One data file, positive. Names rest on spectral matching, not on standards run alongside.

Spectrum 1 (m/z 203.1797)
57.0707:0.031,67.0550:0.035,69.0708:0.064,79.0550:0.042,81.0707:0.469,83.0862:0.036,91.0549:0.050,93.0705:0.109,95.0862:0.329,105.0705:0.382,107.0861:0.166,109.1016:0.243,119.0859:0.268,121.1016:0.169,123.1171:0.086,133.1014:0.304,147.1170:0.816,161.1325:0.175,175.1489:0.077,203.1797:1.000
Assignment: Composition C15H23+; not identified further. Confidence 1.00. Energy setting: 27.5.
Peak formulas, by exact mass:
  203.1797 precursor
  175.1489 C13H19+ loss of C2H4
  161.1325 C12H17+ loss of C3H6
  147.1170 C11H15+ loss of C4H8
  133.1014 C10H13+ loss of C5H10
  123.1171 C9H15+ loss of C6H8
  121.1016 C9H13+ loss of C6H10
  119.0859 C9H11+ loss of C6H12
  109.1016 C8H13+ loss of C7H10
  107.0861 C8H11+ loss of C7H12
  105.0705 C8H9+ loss of C7H14
  95.0862 C7H11+ loss of C8H12
  93.0705 C7H9+ loss of C8H14
  91.0549 C7H7+ loss of C8H16
  83.0862 C6H11+ loss of C9H12
  81.0707 C6H9+ loss of C9H14
  79.0550 C6H7+ loss of C9H16
  69.0708 C5H9+ loss of C10H14
  67.0550 C5H7+ loss of C10H16

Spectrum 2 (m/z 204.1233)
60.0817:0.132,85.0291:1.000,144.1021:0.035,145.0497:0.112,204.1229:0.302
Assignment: Composition C9H18NO4+; not identified further. Likely class: Carboxylic acids and derivatives. Confidence 1.00. Energy setting: 27.5.
Peak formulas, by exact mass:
  204.1229 precursor
  145.0497 C6H9O4+ loss of C3H9N
  85.0291 C4H5O2+ loss of C5H13NO2
  60.0817 C3H10N+ loss of C6H8O4

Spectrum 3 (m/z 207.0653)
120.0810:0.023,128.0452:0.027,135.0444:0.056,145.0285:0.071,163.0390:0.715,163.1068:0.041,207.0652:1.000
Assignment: Composition C11H11O4+; not identified further. Confidence 1.00. Energy setting: 27.5.
Possible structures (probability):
  2-hydroxyethyl (E)-3-(3,4-dihydroxyphenyl)prop-2-enoate, O=C(C=Cc1ccc(O)c(O)c1)OCCO as [M+H-H2O]+, p=0.45
  Vinyl caffeate, C=COC(=O)C=Cc1ccc(O)c(O)c1 as [M+H]+, p=0.05
  not listed, p=0.50
Peak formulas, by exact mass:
  207.0652 precursor
  163.0390 C9H7O3+ loss of C2H4O
  145.0285 C9H5O2+ loss of C2H6O2
  135.0444 C8H7O2+ loss of C3H4O2

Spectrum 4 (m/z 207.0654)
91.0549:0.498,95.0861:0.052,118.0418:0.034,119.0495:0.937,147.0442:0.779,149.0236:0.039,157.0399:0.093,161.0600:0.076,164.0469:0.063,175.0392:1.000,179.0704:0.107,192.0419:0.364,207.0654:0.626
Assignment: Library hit: Sinapic acid; C11H12O5; [M+H-H2O]+; COc1cc(C=CC(=O)O)cc(OC)c1O. (Phenylpropanoids and polyketides > Cinnamic acids and derivatives). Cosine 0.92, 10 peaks. Energy setting: 27.5.
Peak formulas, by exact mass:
  207.0654 precursor
  192.0419 C10H8O4+•
  179.0704 C10H11O3+ loss of CO
  175.0392 C10H7O3+ loss of CH4O
  149.0236 C8H5O3+ loss of C3H6O
  147.0442 C9H7O2+ coumaroyl acylium
  119.0495 C8H7O+ loss of C3H4O3
  91.0549 C7H7+ benzyl/tropylium

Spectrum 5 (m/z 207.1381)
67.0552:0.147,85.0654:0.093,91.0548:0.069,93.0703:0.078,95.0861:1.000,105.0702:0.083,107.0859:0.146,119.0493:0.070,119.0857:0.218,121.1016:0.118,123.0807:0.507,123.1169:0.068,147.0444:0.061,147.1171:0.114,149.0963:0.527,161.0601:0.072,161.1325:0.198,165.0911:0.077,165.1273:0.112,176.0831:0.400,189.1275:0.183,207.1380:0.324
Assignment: Composition C13H19O2+; not identified further. Confidence 1.00. Energy setting: 27.5.
Peak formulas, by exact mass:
  207.1380 precursor
  189.1275 C13H17O+ loss of H2O
  165.1273 C11H17O+ loss of C2H2O
  165.0911 C10H13O2+ loss of C3H6
  161.1325 C12H17+ loss of CH2O2
  149.0963 C10H13O+ loss of C3H6O
  147.1171 C11H15+ loss of C2H4O2
  123.1169 C9H15+ loss of C4H4O2
  123.0807 C8H11O+ loss of C5H8O
  121.1016 C9H13+ loss of C4H6O2
  119.0857 C9H11+ loss of C4H8O2
  119.0493 C8H7O+ loss of C5H12O
  107.0859 C8H11+ loss of C5H8O2
  105.0702 C8H9+ loss of C5H10O2
  95.0861 C7H11+ loss of C6H8O2
  93.0703 C7H9+ loss of C6H10O2
  91.0548 C7H7+ loss of C6H12O2
  85.0654 C5H9O+ loss of C8H10O
  67.0552 C5H7+ loss of C8H12O2

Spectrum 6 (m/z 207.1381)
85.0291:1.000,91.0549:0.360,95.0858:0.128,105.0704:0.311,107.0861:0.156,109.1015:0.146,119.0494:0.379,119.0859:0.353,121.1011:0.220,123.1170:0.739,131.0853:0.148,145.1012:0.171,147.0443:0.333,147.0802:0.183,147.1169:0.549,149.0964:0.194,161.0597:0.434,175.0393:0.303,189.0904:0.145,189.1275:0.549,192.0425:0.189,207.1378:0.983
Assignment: The ion is best explained as C13H19O2+. Energy setting: 27.5.
Peak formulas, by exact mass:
  207.1378 precursor
  189.1275 C13H17O+ loss of H2O
  149.0964 C10H13O+ loss of C3H6O
  147.1169 C11H15+ loss of C2H4O2
  147.0802 C10H11O+ loss of C3H8O
  145.1012 C11H13+ loss of C2H6O2
  131.0853 C10H11+ loss of C3H8O2
  123.1170 C9H15+ loss of C4H4O2
  121.1011 C9H13+ loss of C4H6O2
  119.0859 C9H11+ loss of C4H8O2
  119.0494 C8H7O+ loss of C5H12O
  109.1015 C8H13+ loss of C5H6O2
  107.0861 C8H11+ loss of C5H8O2
  105.0704 C8H9+ loss of C5H10O2
  95.0858 C7H11+ loss of C6H8O2
  91.0549 C7H7+ loss of C6H12O2
  85.0291 C4H5O2+ loss of C9H14

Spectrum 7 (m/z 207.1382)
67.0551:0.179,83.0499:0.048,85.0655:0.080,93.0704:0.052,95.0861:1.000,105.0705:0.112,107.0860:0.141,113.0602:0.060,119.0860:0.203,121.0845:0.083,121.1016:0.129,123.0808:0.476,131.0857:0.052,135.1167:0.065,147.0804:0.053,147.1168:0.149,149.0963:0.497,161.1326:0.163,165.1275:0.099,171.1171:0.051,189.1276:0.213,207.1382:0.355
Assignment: Composition C13H19O2+; not identified further. Confidence 1.00. Energy setting: 27.5.
Possible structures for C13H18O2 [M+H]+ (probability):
  4-Oxo-b-ionone, CC(=O)C=CC1=C(C)C(=O)CCC1(C)C, p=0.08
  3,5,5-trimethyl-4-[(E)-3-oxobut-1-enyl]cyclohex-2-en-1-one, CC(=O)C=CC1C(C)=CC(=O)CC1(C)C, p=0.05
  not listed, p=0.87
Peak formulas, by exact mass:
  207.1382 precursor
  189.1276 C13H17O+ loss of H2O
  171.1171 C13H15+ loss of 2 H2O
  165.1275 C11H17O+ loss of C2H2O
  161.1326 C12H17+ loss of CH2O2
  149.0963 C10H13O+ loss of C3H6O
  147.1168 C11H15+ loss of C2H4O2
  147.0804 C10H11O+ loss of C3H8O
  135.1167 C10H15+ loss of C3H4O2
  131.0857 C10H11+ loss of C3H8O2
  123.0808 C8H11O+ loss of C5H8O
  121.1016 C9H13+ loss of C4H6O2
  119.0860 C9H11+ loss of C4H8O2
  113.0602 C6H9O2+ loss of C7H10
  107.0860 C8H11+ loss of C5H8O2
  105.0705 C8H9+ loss of C5H10O2
  95.0861 C7H11+ loss of C6H8O2
  93.0704 C7H9+ loss of C6H10O2
  85.0655 C5H9O+ loss of C8H10O
  83.0499 C5H7O+ loss of C8H12O
  67.0551 C5H7+ loss of C8H12O2

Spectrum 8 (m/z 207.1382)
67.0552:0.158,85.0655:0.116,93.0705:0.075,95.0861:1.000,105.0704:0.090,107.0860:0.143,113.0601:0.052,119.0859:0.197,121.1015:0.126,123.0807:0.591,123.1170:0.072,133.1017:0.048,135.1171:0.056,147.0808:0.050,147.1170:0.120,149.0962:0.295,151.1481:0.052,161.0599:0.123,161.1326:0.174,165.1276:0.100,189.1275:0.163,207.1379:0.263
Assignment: Composition C13H19O2+; not identified further. Confidence 1.00. Energy setting: 27.5.
Possible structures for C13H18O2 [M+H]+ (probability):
  4-Oxo-b-ionone, CC(=O)C=CC1=C(C)C(=O)CCC1(C)C, p=0.08
  3,5,5-trimethyl-4-[(E)-3-oxobut-1-enyl]cyclohex-2-en-1-one, CC(=O)C=CC1C(C)=CC(=O)CC1(C)C, p=0.05
  not listed, p=0.87
Peak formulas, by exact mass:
  207.1379 precursor
  189.1275 C13H17O+ loss of H2O
  165.1276 C11H17O+ loss of C2H2O
  161.1326 C12H17+ loss of CH2O2
  151.1481 C11H19+ loss of C2O2
  149.0962 C10H13O+ loss of C3H6O
  147.1170 C11H15+ loss of C2H4O2
  147.0808 C10H11O+ loss of C3H8O
  135.1171 C10H15+ loss of C3H4O2
  133.1017 C10H13+ loss of C3H6O2
  123.1170 C9H15+ loss of C4H4O2
  123.0807 C8H11O+ loss of C5H8O
  121.1015 C9H13+ loss of C4H6O2
  119.0859 C9H11+ loss of C4H8O2
  113.0601 C6H9O2+ loss of C7H10
  107.0860 C8H11+ loss of C5H8O2
  105.0704 C8H9+ loss of C5H10O2
  95.0861 C7H11+ loss of C6H8O2
  93.0705 C7H9+ loss of C6H10O2
  85.0655 C5H9O+ loss of C8H10O
  67.0552 C5H7+ loss of C8H12O2

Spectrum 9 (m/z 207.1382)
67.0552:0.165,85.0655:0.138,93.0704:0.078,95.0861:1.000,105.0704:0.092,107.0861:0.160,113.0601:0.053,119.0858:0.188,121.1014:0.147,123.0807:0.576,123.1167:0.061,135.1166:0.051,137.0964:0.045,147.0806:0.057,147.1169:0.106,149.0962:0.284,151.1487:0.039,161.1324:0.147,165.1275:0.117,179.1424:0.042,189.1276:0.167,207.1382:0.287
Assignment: Composition C13H19O2+; not identified further. Confidence 1.00. Energy setting: 27.5.
Possible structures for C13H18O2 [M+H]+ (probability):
  4-Oxo-b-ionone, CC(=O)C=CC1=C(C)C(=O)CCC1(C)C, p=0.08
  3,5,5-trimethyl-4-[(E)-3-oxobut-1-enyl]cyclohex-2-en-1-one, CC(=O)C=CC1C(C)=CC(=O)CC1(C)C, p=0.05
  not listed, p=0.87
Peak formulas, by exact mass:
  207.1382 precursor
  189.1276 C13H17O+ loss of H2O
  179.1424 C12H19O+ loss of CO
  165.1275 C11H17O+ loss of C2H2O
  161.1324 C12H17+ loss of CH2O2
  149.0962 C10H13O+ loss of C3H6O
  147.1169 C11H15+ loss of C2H4O2
  147.0806 C10H11O+ loss of C3H8O
  137.0964 C9H13O+ loss of C4H6O
  135.1166 C10H15+ loss of C3H4O2
  123.1167 C9H15+ loss of C4H4O2
  123.0807 C8H11O+ loss of C5H8O
  121.1014 C9H13+ loss of C4H6O2
  119.0858 C9H11+ loss of C4H8O2
  113.0601 C6H9O2+ loss of C7H10
  107.0861 C8H11+ loss of C5H8O2
  105.0704 C8H9+ loss of C5H10O2
  95.0861 C7H11+ loss of C6H8O2
  93.0704 C7H9+ loss of C6H10O2
  85.0655 C5H9O+ loss of C8H10O
  67.0552 C5H7+ loss of C8H12O2

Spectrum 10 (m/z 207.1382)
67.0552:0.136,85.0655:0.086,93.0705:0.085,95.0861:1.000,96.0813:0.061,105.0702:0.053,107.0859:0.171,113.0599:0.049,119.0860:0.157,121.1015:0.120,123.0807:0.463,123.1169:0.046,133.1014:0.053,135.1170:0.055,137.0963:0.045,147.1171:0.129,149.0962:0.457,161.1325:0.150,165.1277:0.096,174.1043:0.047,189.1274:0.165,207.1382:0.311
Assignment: Composition C13H19O2+; not identified further. Confidence 1.00. Energy setting: 27.5.
Possible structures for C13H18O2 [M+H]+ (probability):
  4-Oxo-b-ionone, CC(=O)C=CC1=C(C)C(=O)CCC1(C)C, p=0.08
  3,5,5-trimethyl-4-[(E)-3-oxobut-1-enyl]cyclohex-2-en-1-one, CC(=O)C=CC1C(C)=CC(=O)CC1(C)C, p=0.05
  not listed, p=0.87
Peak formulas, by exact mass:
  207.1382 precursor
  189.1274 C13H17O+ loss of H2O
  165.1277 C11H17O+ loss of C2H2O
  161.1325 C12H17+ loss of CH2O2
  149.0962 C10H13O+ loss of C3H6O
  147.1171 C11H15+ loss of C2H4O2
  137.0963 C9H13O+ loss of C4H6O
  135.1170 C10H15+ loss of C3H4O2
  133.1014 C10H13+ loss of C3H6O2
  123.1169 C9H15+ loss of C4H4O2
  123.0807 C8H11O+ loss of C5H8O
  121.1015 C9H13+ loss of C4H6O2
  119.0860 C9H11+ loss of C4H8O2
  113.0599 C6H9O2+ loss of C7H10
  107.0859 C8H11+ loss of C5H8O2
  105.0702 C8H9+ loss of C5H10O2
  95.0861 C7H11+ loss of C6H8O2
  93.0705 C7H9+ loss of C6H10O2
  85.0655 C5H9O+ loss of C8H10O
  67.0552 C5H7+ loss of C8H12O2

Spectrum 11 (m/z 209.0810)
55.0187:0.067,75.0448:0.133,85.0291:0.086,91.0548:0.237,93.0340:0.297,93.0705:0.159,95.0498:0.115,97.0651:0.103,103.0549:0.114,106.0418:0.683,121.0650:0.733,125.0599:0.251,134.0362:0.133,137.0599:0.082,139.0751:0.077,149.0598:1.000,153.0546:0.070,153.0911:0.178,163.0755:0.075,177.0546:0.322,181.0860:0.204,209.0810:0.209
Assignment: Composition C11H13O4+; not identified further. Confidence 1.00. Energy setting: 27.5.
Peak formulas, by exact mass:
  209.0810 precursor
  181.0860 C10H13O3+ loss of CO
  177.0546 C10H9O3+ loss of CH4O
  163.0755 C10H11O2+ loss of CH2O2
  153.0911 C9H13O2+ loss of C2O2
  153.0546 C8H9O3+ loss of C3H4O
  149.0598 C9H9O2+ loss of C2H4O2
  139.0751 C8H11O2+ loss of C3H2O2
  137.0599 C8H9O2+ loss of C3H4O2
  134.0362 C8H6O2+•
  125.0599 C7H9O2+ loss of C4H4O2
  121.0650 C8H9O+ loss of C3H4O3
  106.0418 C7H6O+•
  103.0549 C8H7+ loss of C3H6O4
  97.0651 C6H9O+ loss of C5H4O3
  95.0498 C6H7O+ loss of C5H6O3
  93.0705 C7H9+ loss of C4H4O4
  93.0340 C6H5O+ loss of C5H8O3
  91.0548 C7H7+ loss of C4H6O4
  85.0291 C4H5O2+ loss of C7H8O2
  75.0448 C3H7O2+ loss of C8H6O2
  55.0187 C3H3O+ loss of C8H10O3

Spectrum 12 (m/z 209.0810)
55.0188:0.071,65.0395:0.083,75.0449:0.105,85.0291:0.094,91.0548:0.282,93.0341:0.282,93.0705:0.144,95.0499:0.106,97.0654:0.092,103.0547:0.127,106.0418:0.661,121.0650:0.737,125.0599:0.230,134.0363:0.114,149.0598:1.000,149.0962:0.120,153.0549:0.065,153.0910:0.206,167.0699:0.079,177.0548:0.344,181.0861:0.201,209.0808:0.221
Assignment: Composition C11H13O4+; not identified further. Confidence 1.00. Energy setting: 27.5.
Peak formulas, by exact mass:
  209.0808 precursor
  181.0861 C10H13O3+ loss of CO
  177.0548 C10H9O3+ loss of CH4O
  167.0699 C9H11O3+ loss of C2H2O
  153.0910 C9H13O2+ loss of C2O2
  153.0549 C8H9O3+ loss of C3H4O
  149.0598 C9H9O2+ loss of C2H4O2
  134.0363 C8H6O2+•
  125.0599 C7H9O2+ loss of C4H4O2
  121.0650 C8H9O+ loss of C3H4O3
  106.0418 C7H6O+•
  103.0547 C8H7+ loss of C3H6O4
  97.0654 C6H9O+ loss of C5H4O3
  95.0499 C6H7O+ loss of C5H6O3
  93.0705 C7H9+ loss of C4H4O4
  93.0341 C6H5O+ loss of C5H8O3
  91.0548 C7H7+ loss of C4H6O4
  85.0291 C4H5O2+ loss of C7H8O2
  75.0449 C3H7O2+ loss of C8H6O2
  65.0395 C5H5+ loss of C6H8O4
  55.0188 C3H3O+ loss of C8H10O3

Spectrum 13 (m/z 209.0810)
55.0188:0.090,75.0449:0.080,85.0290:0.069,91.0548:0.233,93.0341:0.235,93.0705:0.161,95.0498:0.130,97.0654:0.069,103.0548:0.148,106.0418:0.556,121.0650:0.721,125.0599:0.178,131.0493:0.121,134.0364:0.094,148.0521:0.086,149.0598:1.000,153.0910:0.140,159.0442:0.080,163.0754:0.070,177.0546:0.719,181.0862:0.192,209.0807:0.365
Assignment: Composition C11H13O4+; not identified further. Confidence 1.00. Energy setting: 27.5.
Peak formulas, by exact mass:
  209.0807 precursor
  181.0862 C10H13O3+ loss of CO
  177.0546 C10H9O3+ loss of CH4O
  163.0754 C10H11O2+ loss of CH2O2
  159.0442 C10H7O2+ loss of CH6O2
  153.0910 C9H13O2+ loss of C2O2
  149.0598 C9H9O2+ loss of C2H4O2
  131.0493 C9H7O+ loss of C2H6O3
  125.0599 C7H9O2+ loss of C4H4O2
  121.0650 C8H9O+ loss of C3H4O3
  106.0418 C7H6O+•
  103.0548 C8H7+ loss of C3H6O4
  97.0654 C6H9O+ loss of C5H4O3
  95.0498 C6H7O+ loss of C5H6O3
  93.0705 C7H9+ loss of C4H4O4
  93.0341 C6H5O+ loss of C5H8O3
  91.0548 C7H7+ loss of C4H6O4
  85.0290 C4H5O2+ loss of C7H8O2
  75.0449 C3H7O2+ loss of C8H6O2
  55.0188 C3H3O+ loss of C8H10O3

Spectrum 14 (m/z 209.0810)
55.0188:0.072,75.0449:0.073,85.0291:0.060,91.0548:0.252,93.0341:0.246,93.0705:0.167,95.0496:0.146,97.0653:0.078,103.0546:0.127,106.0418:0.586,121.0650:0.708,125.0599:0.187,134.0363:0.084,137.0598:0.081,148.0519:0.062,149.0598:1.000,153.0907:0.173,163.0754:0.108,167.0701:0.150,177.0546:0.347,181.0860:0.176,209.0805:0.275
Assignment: Composition C11H13O4+; not identified further. Confidence 1.00. Energy setting: 27.5.
Peak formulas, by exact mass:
  209.0805 precursor
  181.0860 C10H13O3+ loss of CO
  177.0546 C10H9O3+ loss of CH4O
  167.0701 C9H11O3+ loss of C2H2O
  163.0754 C10H11O2+ loss of CH2O2
  153.0907 C9H13O2+ loss of C2O2
  149.0598 C9H9O2+ loss of C2H4O2
  137.0598 C8H9O2+ loss of C3H4O2
  125.0599 C7H9O2+ loss of C4H4O2
  121.0650 C8H9O+ loss of C3H4O3
  106.0418 C7H6O+•
  103.0546 C8H7+ loss of C3H6O4
  97.0653 C6H9O+ loss of C5H4O3
  95.0496 C6H7O+ loss of C5H6O3
  93.0705 C7H9+ loss of C4H4O4
  93.0341 C6H5O+ loss of C5H8O3
  91.0548 C7H7+ loss of C4H6O4
  85.0291 C4H5O2+ loss of C7H8O2
  75.0449 C3H7O2+ loss of C8H6O2
  55.0188 C3H3O+ loss of C8H10O3

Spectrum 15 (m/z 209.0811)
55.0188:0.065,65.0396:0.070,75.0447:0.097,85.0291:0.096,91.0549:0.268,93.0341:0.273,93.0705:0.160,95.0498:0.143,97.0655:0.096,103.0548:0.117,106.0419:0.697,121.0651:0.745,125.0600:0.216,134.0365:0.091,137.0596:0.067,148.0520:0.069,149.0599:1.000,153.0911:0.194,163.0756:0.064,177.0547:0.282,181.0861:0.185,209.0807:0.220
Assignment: Composition C11H13O4+; not identified further. Confidence 1.00. Energy setting: 27.5.
Peak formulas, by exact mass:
  209.0807 precursor
  181.0861 C10H13O3+ loss of CO
  177.0547 C10H9O3+ loss of CH4O
  163.0756 C10H11O2+ loss of CH2O2
  153.0911 C9H13O2+ loss of C2O2
  149.0599 C9H9O2+ loss of C2H4O2
  137.0596 C8H9O2+ loss of C3H4O2
  125.0600 C7H9O2+ loss of C4H4O2
  121.0651 C8H9O+ loss of C3H4O3
  106.0419 C7H6O+•
  103.0548 C8H7+ loss of C3H6O4
  97.0655 C6H9O+ loss of C5H4O3
  95.0498 C6H7O+ loss of C5H6O3
  93.0705 C7H9+ loss of C4H4O4
  93.0341 C6H5O+ loss of C5H8O3
  91.0549 C7H7+ loss of C4H6O4
  85.0291 C4H5O2+ loss of C7H8O2
  75.0447 C3H7O2+ loss of C8H6O2
  65.0396 C5H5+ loss of C6H8O4
  55.0188 C3H3O+ loss of C8H10O3

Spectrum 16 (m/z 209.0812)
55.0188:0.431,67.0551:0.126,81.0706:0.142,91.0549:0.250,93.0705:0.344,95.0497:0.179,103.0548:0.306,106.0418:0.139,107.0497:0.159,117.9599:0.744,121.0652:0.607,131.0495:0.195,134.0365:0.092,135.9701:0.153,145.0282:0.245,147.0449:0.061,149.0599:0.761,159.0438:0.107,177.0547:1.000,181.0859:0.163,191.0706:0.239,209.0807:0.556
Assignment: Composition C11H13O4+; not identified further. Confidence 1.00. Energy setting: 27.5.
Peak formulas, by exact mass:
  209.0807 precursor
  191.0706 C11H11O3+ loss of H2O
  181.0859 C10H13O3+ loss of CO
  177.0547 C10H9O3+ loss of CH4O
  159.0438 C10H7O2+ loss of CH6O2
  149.0599 C9H9O2+ loss of C2H4O2
  147.0449 C9H7O2+ loss of C2H6O2
  145.0282 C9H5O2+ loss of C2H8O2
  131.0495 C9H7O+ loss of C2H6O3
  121.0652 C8H9O+ loss of C3H4O3
  107.0497 C7H7O+ loss of C4H6O3
  106.0418 C7H6O+•
  103.0548 C8H7+ loss of C3H6O4
  95.0497 C6H7O+ loss of C5H6O3
  93.0705 C7H9+ loss of C4H4O4
  91.0549 C7H7+ loss of C4H6O4
  81.0706 C6H9+ loss of C5H4O4
  67.0551 C5H7+ loss of C6H6O4
  55.0188 C3H3O+ loss of C8H10O3

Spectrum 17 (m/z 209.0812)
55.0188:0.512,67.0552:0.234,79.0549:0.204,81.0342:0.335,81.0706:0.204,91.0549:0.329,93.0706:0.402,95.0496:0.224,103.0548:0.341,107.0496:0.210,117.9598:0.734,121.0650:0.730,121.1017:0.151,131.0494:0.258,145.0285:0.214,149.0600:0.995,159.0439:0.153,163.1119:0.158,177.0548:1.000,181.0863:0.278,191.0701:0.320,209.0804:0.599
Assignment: Composition C11H13O4+; not identified further. Confidence 1.00. Energy setting: 27.5.
Possible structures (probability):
  Sinapaldehyde, COc1cc(C=CC=O)cc(OC)c1O as [M+H]+, p=0.30
  Genipin, COC(=O)C1=COC(O)C2C(CO)=CCC12 as [M+H-H2O]+, p=0.06
  not listed, p=0.64
Peak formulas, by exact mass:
  209.0804 precursor
  191.0701 C11H11O3+ loss of H2O
  181.0863 C10H13O3+ loss of CO
  177.0548 C10H9O3+ loss of CH4O
  159.0439 C10H7O2+ loss of CH6O2
  149.0600 C9H9O2+ loss of C2H4O2
  145.0285 C9H5O2+ loss of C2H8O2
  131.0494 C9H7O+ loss of C2H6O3
  121.1017 C9H13+ loss of C2O4
  121.0650 C8H9O+ loss of C3H4O3
  107.0496 C7H7O+ loss of C4H6O3
  103.0548 C8H7+ loss of C3H6O4
  95.0496 C6H7O+ loss of C5H6O3
  93.0706 C7H9+ loss of C4H4O4
  91.0549 C7H7+ loss of C4H6O4
  81.0706 C6H9+ loss of C5H4O4
  81.0342 C5H5O+ loss of C6H8O3
  79.0549 C6H7+ loss of C5H6O4
  67.0552 C5H7+ loss of C6H6O4
  55.0188 C3H3O+ loss of C8H10O3

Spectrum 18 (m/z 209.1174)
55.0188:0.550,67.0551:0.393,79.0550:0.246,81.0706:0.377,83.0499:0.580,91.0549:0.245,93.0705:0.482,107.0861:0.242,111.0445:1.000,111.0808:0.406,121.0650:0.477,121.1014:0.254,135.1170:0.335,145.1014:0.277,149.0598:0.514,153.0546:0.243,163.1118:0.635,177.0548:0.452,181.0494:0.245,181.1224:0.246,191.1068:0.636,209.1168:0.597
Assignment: Composition C12H17O3+; not identified further. Confidence 1.00. Energy setting: 27.5.
Peak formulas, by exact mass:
  209.1168 precursor
  191.1068 C12H15O2+ loss of H2O
  181.1224 C11H17O2+ loss of CO
  163.1118 C11H15O+ loss of CH2O2
  153.0546 C8H9O3+ loss of C4H8
  149.0598 C9H9O2+ loss of C3H8O
  145.1014 C11H13+ loss of CH2O2 + H2O
  135.1170 C10H15+ loss of C2H2O3
  121.1014 C9H13+ loss of C3H4O3
  121.0650 C8H9O+ loss of C4H8O2
  111.0808 C7H11O+ loss of C5H6O2
  111.0445 C6H7O2+ loss of C6H10O
  107.0861 C8H11+ loss of C4H6O3
  93.0705 C7H9+ loss of C5H8O3
  91.0549 C7H7+ loss of C5H10O3
  83.0499 C5H7O+ loss of C7H10O2
  81.0706 C6H9+ loss of C6H8O3
  79.0550 C6H7+ loss of C6H10O3
  67.0551 C5H7+ loss of C7H10O3
  55.0188 C3H3O+ loss of C9H14O2

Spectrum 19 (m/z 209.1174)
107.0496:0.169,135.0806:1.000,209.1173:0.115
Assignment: Composition C12H17O3+; not identified further. Confidence 0.99. Energy setting: 27.5.
Peak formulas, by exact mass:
  209.1173 precursor
  135.0806 C9H11O+ loss of C3H6O2
  107.0496 C7H7O+ loss of C5H10O2

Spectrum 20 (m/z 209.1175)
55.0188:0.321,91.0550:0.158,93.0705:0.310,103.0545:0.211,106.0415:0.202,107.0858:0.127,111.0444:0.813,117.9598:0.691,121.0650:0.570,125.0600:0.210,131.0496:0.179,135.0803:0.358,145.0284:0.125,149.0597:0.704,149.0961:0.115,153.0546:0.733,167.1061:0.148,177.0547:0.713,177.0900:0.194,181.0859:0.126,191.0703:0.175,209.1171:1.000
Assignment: Composition C12H17O3+; not identified further. Confidence 0.99. Energy setting: 27.5.
Peak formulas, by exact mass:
  209.1171 precursor
  181.0859 C10H13O3+ loss of C2H4
  167.1061 C10H15O2+ loss of C2H2O
  153.0546 C8H9O3+ loss of C4H8
  149.0961 C10H13O+ loss of C2H4O2
  149.0597 C9H9O2+ loss of C3H8O
  135.0803 C9H11O+ loss of C3H6O2
  131.0496 C9H7O+ loss of C3H10O2
  125.0600 C7H9O2+ loss of C5H8O
  121.0650 C8H9O+ loss of C4H8O2
  111.0444 C6H7O2+ loss of C6H10O
  107.0858 C8H11+ loss of C4H6O3
  106.0415 C7H6O+•
  103.0545 C8H7+ loss of C4H10O3
  93.0705 C7H9+ loss of C5H8O3
  91.0550 C7H7+ loss of C5H10O3
  55.0188 C3H3O+ loss of C9H14O2

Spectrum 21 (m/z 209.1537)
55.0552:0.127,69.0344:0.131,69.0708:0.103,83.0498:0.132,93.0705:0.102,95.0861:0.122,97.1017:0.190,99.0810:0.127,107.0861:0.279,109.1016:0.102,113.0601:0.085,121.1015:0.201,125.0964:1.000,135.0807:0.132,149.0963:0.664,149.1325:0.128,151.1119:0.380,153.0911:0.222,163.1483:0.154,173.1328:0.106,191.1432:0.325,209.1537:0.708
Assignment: Composition C13H21O2+; not identified further. Confidence 1.00. Energy setting: 27.5.
Peak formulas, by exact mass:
  209.1537 precursor
  191.1432 C13H19O+ loss of H2O
  173.1328 C13H17+ loss of 2 H2O
  163.1483 C12H19+ loss of CH2O2
  153.0911 C9H13O2+ loss of C4H8
  151.1119 C10H15O+ loss of C3H6O
  149.1325 C11H17+ loss of C2H4O2
  149.0963 C10H13O+ loss of C3H8O
  135.0807 C9H11O+ loss of C4H10O
  125.0964 C8H13O+ loss of C5H8O
  121.1015 C9H13+ loss of C4H8O2
  113.0601 C6H9O2+ loss of C7H12
  109.1016 C8H13+ loss of C5H8O2
  107.0861 C8H11+ loss of C5H10O2
  99.0810 C6H11O+ loss of C7H10O
  97.1017 C7H13+ loss of C6H8O2
  95.0861 C7H11+ loss of C6H10O2
  93.0705 C7H9+ loss of C6H12O2
  83.0498 C5H7O+ loss of C8H14O
  69.0708 C5H9+ loss of C8H12O2
  69.0344 C4H5O+ loss of C9H16O
  55.0552 C4H7+ loss of C9H14O2

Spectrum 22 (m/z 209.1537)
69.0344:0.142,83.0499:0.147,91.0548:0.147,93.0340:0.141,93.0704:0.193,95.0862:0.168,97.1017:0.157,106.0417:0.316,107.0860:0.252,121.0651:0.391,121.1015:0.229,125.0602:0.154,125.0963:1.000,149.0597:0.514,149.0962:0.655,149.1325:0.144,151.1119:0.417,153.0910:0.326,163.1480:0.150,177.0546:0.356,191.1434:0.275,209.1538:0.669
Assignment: Composition C13H21O2+; not identified further. Confidence 1.00. Energy setting: 27.5.
Possible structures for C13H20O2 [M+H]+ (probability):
  CC(=O)C=CC12OC1(C)CCCC2(C)C, p=0.19
  Theaspirone, CC1=CC(=O)CC(C)(C)C12CCC(C)O2, p=0.03
  not listed, p=0.78
Peak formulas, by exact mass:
  209.1538 precursor
  191.1434 C13H19O+ loss of H2O
  163.1480 C12H19+ loss of CH2O2
  153.0910 C9H13O2+ loss of C4H8
  151.1119 C10H15O+ loss of C3H6O
  149.1325 C11H17+ loss of C2H4O2
  149.0962 C10H13O+ loss of C3H8O
  125.0963 C8H13O+ loss of C5H8O
  125.0602 C7H9O2+ loss of C6H12
  121.1015 C9H13+ loss of C4H8O2
  121.0651 C8H9O+ loss of C5H12O
  107.0860 C8H11+ loss of C5H10O2
  106.0417 C7H6O+•
  97.1017 C7H13+ loss of C6H8O2
  95.0862 C7H11+ loss of C6H10O2
  93.0704 C7H9+ loss of C6H12O2
  93.0340 C6H5O+ loss of C7H16O
  91.0548 C7H7+ loss of C6H14O2
  83.0499 C5H7O+ loss of C8H14O
  69.0344 C4H5O+ loss of C9H16O

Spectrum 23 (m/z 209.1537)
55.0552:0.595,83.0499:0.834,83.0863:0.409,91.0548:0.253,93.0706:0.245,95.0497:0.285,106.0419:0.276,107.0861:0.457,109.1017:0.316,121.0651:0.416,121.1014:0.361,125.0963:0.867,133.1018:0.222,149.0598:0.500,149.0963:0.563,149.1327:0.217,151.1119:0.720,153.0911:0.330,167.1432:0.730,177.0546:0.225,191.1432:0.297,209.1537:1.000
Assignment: Composition C13H21O2+; not identified further. Confidence 1.00. Energy setting: 27.5.
Peak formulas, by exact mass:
  209.1537 precursor
  191.1432 C13H19O+ loss of H2O
  167.1432 C11H19O+ loss of C2H2O
  153.0911 C9H13O2+ loss of C4H8
  151.1119 C10H15O+ loss of C3H6O
  149.1327 C11H17+ loss of C2H4O2
  149.0963 C10H13O+ loss of C3H8O
  133.1018 C10H13+ loss of C3H8O2
  125.0963 C8H13O+ loss of C5H8O
  121.1014 C9H13+ loss of C4H8O2
  121.0651 C8H9O+ loss of C5H12O
  109.1017 C8H13+ loss of C5H8O2
  107.0861 C8H11+ loss of C5H10O2
  106.0419 C7H6O+•
  95.0497 C6H7O+ loss of C7H14O
  93.0706 C7H9+ loss of C6H12O2
  91.0548 C7H7+ loss of C6H14O2
  83.0863 C6H11+ loss of C7H10O2
  83.0499 C5H7O+ loss of C8H14O
  55.0552 C4H7+ loss of C9H14O2

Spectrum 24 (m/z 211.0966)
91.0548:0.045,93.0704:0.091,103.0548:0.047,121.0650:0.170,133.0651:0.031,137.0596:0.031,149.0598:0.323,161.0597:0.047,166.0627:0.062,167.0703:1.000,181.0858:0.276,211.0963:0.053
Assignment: Composition C11H15O4+; not identified further. Confidence 1.00. Energy setting: 27.5.
Peak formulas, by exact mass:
  211.0963 precursor
  181.0858 C10H13O3+ loss of CH2O
  167.0703 C9H11O3+ loss of C2H4O
  161.0597 C10H9O2+ loss of CH6O2
  149.0598 C9H9O2+ loss of C2H6O2
  121.0650 C8H9O+ loss of C3H6O3
  103.0548 C8H7+ loss of C3H8O4
  93.0704 C7H9+ loss of C4H6O4
  91.0548 C7H7+ loss of C4H8O4

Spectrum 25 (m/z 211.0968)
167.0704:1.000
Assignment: Likely formula C11H14O4 ([M+H]+, ion C11H15O4+). Likely class: Phenols. Confidence 0.84. Energy setting: 27.5.
Peak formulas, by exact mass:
  167.0704 C9H11O3+ loss of C2H4O

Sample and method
Species named by the depositors: Selaginella moellendorffii
Acquired on: Q Exactive
Project: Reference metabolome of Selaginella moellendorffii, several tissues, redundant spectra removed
